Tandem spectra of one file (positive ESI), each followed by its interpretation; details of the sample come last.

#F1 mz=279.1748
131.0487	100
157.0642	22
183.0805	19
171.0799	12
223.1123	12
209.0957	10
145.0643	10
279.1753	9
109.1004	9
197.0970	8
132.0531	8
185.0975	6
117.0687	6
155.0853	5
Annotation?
Composition C20H23O+; not identified further. (p = 0.91). Retention time: 7.2 min.
Peak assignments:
  109.1004 C8H13+
  117.0687 C9H9+
  131.0487 C9H7O+
  145.0643 C10H9O+
  155.0853 C12H11+
  157.0642 C11H9O+
  171.0799 C12H11O+
  183.0805 C13H11O+ loss of C7H12
  209.0957 C15H13O+ loss of C5H10
  223.1123 C16H15O+ loss of C4H8
  279.1753 C20H23O+ (precursor)
Structure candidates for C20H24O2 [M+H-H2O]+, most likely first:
  0.14 C#Cc1cc2c(cc1O)CCC1C2CCC2(C)C(O)CCC12
  0.86 none of these

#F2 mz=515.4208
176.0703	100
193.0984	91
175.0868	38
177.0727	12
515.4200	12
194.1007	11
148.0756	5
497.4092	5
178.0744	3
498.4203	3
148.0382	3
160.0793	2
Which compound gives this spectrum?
Likely formula C32H54N2O3 ([M+H]+, ion C32H55N2O3+). Likely class: Indoles and derivatives. (p = 0.99). Retention time: 9.7 min.
Peak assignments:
  148.0756 C9H10NO+
  175.0868 C10H11N2O+
  176.0703 C10H10NO2+
  497.4092 C32H53N2O2+ loss of H2O
  515.4200 C32H55N2O3+ (precursor)
Structure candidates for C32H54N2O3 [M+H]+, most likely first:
  0.09 CCCCCCCCCCCCCCCCCCCCCC(=O)NCCc1c[nH]c2ccc(O)c(O)c12 (in silico)
  0.04 CCCCCCCCCCCCCCCCCCCCCC(=O)NCCc1c[nH]c2cc(O)c(O)cc12 (in silico)
  0.03 CCCCCCCCCCCCCCCCCCCCCC(=O)NCCC1C(=O)Nc2ccc(O)cc21 (in silico)
  0.03 CCCCCCCCCCCCCCCCCCCCCC(=O)NCCc1c[nH]c2c(O)cc(O)cc12 (in silico)
  0.81 none of these

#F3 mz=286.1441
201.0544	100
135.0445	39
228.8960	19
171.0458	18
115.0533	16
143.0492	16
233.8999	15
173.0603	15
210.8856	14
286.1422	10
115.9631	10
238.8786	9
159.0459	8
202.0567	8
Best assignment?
Composition C17H20NO3+; not identified further. Likely class: Benzodioxoles. (p = 1.00). Retention time: 10.8 min.
Peak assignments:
  115.0533 C9H7+
  135.0445 C8H7O2+
  143.0492 C10H7O+
  173.0603 C11H9O2+
  201.0544 C12H9O3+ loss of C5H11N
  286.1422 C17H20NO3+ (precursor)

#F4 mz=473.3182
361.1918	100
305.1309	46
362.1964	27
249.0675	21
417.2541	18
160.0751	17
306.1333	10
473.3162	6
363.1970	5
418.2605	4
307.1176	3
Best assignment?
Likely formula C29H45O3P ([M+H]+, ion C29H46O3P+). Likely class: Benzene and substituted derivatives. (p = 0.94). Retention time: 9.8 min.
Peak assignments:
  249.0675 C13H14O3P+
  305.1309 C17H22O3P+
  361.1918 C21H30O3P+
  417.2541 C25H38O3P+ loss of C4H8
  473.3162 C29H46O3P+ (precursor)
Structure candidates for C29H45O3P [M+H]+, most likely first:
  0.25 CC(C)(C)c1ccc(OP(C)(=O)Oc2ccc(C(C)(C)C)cc2C(C)(C)C)c(C(C)(C)C)c1
  0.14 bis(2,4-ditert-butylphenyl) methyl phosphite, COP(Oc1ccc(C(C)(C)C)cc1C(C)(C)C)Oc1ccc(C(C)(C)C)cc1C(C)(C)C
  0.11 Cc1cc(C(C)(C)C)c(OP(O)Oc2ccc(C(C)(C)C)cc2C(C)(C)C)c(C(C)(C)C)c1
  0.50 none of these

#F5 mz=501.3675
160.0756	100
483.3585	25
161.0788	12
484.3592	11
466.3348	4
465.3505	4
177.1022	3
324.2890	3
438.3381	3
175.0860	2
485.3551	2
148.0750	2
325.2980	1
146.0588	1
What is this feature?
Likely formula C30H48N2O4 ([M+H]+, ion C30H49N2O4+). Likely class: Indoles and derivatives. (p = 0.99). Retention time: 7.6 min.
Peak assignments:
  160.0756 C10H10NO+
  483.3585 C30H47N2O3+ loss of H2O
Structure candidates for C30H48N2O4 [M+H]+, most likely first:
  0.18 O=C(O)CCCCCCCCCCCCCCCCCCC(=O)NCCc1c[nH]c2ccc(O)cc12 (in silico)
  0.82 none of these

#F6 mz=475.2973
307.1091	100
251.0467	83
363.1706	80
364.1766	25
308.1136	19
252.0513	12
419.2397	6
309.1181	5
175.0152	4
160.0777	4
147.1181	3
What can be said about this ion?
Likely formula C28H43O4P ([M+H]+, ion C28H44O4P+). Likely class: Organic phosphoric acids and derivatives. (p = 0.90). Retention time: 8.3 min.
Peak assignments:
  251.0467 C12H12O4P+
  307.1091 C16H20O4P+
  363.1706 C20H28O4P+
Structure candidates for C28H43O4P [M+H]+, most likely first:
  0.30 bis(2,4-ditert-butylphenyl) hydrogen phosphate, CC(C)(C)c1ccc(OP(=O)(O)Oc2ccc(C(C)(C)C)cc2C(C)(C)C)c(C(C)(C)C)c1
  0.07 bis(2,6-ditert-butylphenyl) hydrogen phosphate, CC(C)(C)c1cccc(C(C)(C)C)c1OP(=O)(O)Oc1c(C(C)(C)C)cccc1C(C)(C)C
  0.04 CC(C)(C)CC(C)(C)c1ccc(OP(=O)(O)Oc2ccc(C(C)(C)CC(C)(C)C)cc2)cc1
  0.03 bis(3,5-ditert-butylphenyl) hydrogen phosphate, CC(C)(C)c1cc(OP(=O)(O)Oc2cc(C(C)(C)C)cc(C(C)(C)C)c2)cc(C(C)(C)C)c1
  0.56 none of these

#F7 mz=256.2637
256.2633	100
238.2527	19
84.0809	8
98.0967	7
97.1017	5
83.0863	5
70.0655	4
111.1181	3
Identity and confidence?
Likely formula C16H33NO ([M+H]+, ion C16H34NO+). (p = 0.97). Retention time: 9.2 min.
Peak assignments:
  70.0655 C4H8N+
  83.0863 C6H11+
  84.0809 C5H10N+
  97.1017 C7H13+
  98.0967 C6H12N+
  238.2527 C16H32N+ loss of H2O
  256.2633 C16H34NO+ (precursor)

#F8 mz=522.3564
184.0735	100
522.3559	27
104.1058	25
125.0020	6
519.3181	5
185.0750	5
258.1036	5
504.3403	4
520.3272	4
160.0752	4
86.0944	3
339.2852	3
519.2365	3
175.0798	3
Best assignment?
LPC 18:1, C26H52NO7P, [M+H]+; lysophosphatidylcholine by its class-specific fragments. Retention time: 7.2 min.
Peak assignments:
  104.1058 C5H14NO+
  184.0735 C5H15NO4P+
  522.3559 C26H53NO7P+ (precursor)

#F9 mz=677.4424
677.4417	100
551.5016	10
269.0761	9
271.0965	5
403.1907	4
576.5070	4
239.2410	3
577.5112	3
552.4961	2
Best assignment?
Not annotated. Retention time: 10.5 min.

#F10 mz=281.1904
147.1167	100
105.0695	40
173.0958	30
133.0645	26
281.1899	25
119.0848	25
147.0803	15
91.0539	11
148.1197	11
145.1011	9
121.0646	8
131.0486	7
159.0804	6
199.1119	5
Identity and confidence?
Composition C20H25O+; not identified further. (p = 0.99). Retention time: 7.3 min.
Peak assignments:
  91.0539 C7H7+
  105.0695 C8H9+
  119.0848 C9H11+
  121.0646 C8H9O+
  131.0486 C9H7O+
  133.0645 C9H9O+
  145.1011 C11H13+
  147.0803 C10H11O+
  147.1167 C11H15+
  159.0804 C11H11O+
  173.0958 C12H13O+
  199.1119 C14H15O+ loss of C6H10
  281.1899 C20H25O+ (precursor)

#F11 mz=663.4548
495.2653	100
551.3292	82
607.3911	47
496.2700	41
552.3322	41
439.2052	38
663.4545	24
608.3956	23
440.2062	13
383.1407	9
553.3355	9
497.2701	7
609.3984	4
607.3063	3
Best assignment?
[M+H]+ of Tris(2,4-di-tert-butylphenyl)phosphate (C42H63O4P); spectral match. CC(C)(C)c1ccc(OP(=O)(Oc2ccc(C(C)(C)C)cc2C(C)(C)C)Oc2ccc(C(C)(C)C)cc2C(C)(C)C)c(C(C)(C)C)c1. Belongs to Organic acids and derivatives > Organic phosphoric acids and derivatives. Retention time: 11.8 min.
Peak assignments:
  383.1407 C22H24O4P+
  495.2653 C30H40O4P+
  551.3292 C34H48O4P+
  607.3911 C38H56O4P+ loss of C4H8
  663.4545 C42H64O4P+ (precursor)

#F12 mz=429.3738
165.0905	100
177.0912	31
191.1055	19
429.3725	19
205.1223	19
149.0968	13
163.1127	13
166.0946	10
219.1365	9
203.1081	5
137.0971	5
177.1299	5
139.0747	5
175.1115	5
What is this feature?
Composition C29H49O2+; not identified further. Likely class: Prenol lipids. (p = 0.98). Retention time: 10.7 min.
Peak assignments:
  139.0747 C8H11O2+
  165.0905 C10H13O2+
  175.1115 C12H15O+
  177.0912 C11H13O2+
  191.1055 C12H15O2+
  205.1223 C13H17O2+
  219.1365 C14H19O2+
  429.3725 C29H49O2+ (precursor)
Structure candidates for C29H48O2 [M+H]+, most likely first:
  0.26 Cc1c(C)c2c(c(C)c1O)CCC(C)(C=CCC(C)CCCC(C)CCCC(C)C)O2
  0.74 none of these

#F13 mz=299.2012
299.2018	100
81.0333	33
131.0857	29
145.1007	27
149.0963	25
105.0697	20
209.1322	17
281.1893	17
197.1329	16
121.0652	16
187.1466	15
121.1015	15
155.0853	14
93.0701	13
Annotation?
Composition C20H27O2+; not identified further. (p = 1.00). Retention time: 7.3 min.
Peak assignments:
  81.0333 C5H5O+
  93.0701 C7H9+
  105.0697 C8H9+
  121.0652 C8H9O+
  121.1015 C9H13+
  131.0857 C10H11+
  145.1007 C11H13+
  149.0963 C10H13O+
  155.0853 C12H11+
  197.1329 C15H17+
  209.1322 C16H17+ loss of C4H10O2
  281.1893 C20H25O+ loss of H2O
  299.2018 C20H27O2+ (precursor)

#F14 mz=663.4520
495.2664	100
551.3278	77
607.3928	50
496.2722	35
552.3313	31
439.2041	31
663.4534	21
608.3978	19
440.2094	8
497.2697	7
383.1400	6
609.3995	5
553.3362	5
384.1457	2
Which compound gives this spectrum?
Putatively Tris(2,4-di-tert-butylphenyl)phosphate (C42H63O4P, [M+H]+): CC(C)(C)c1ccc(OP(=O)(Oc2ccc(C(C)(C)C)cc2C(C)(C)C)Oc2ccc(C(C)(C)C)cc2C(C)(C)C)c(C(C)(C)C)c1. (Organic acids and derivatives / Organic phosphoric acids and derivatives). Retention time: 11.8 min.
Peak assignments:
  383.1400 C22H24O4P+
  439.2041 C26H32O4P+
  495.2664 C30H40O4P+
  551.3278 C34H48O4P+
  607.3928 C38H56O4P+ loss of C4H8
  663.4534 C42H64O4P+ (precursor)

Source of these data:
Source given for the study: food metagenome
MS platform: maXis
Preparation in this study: Standard ethanol extraction; C18 reversed-phase UHPLC; Bruker maXis Impact QTOF, positive polarity data-dependent LC-MS/MS.
Method: dilution 1x
Extract: ethanol
Material: Copper Moon Kenyan coffee beans raw
Study: GFOP - Food - Plate16 fruit/veg
MassIVE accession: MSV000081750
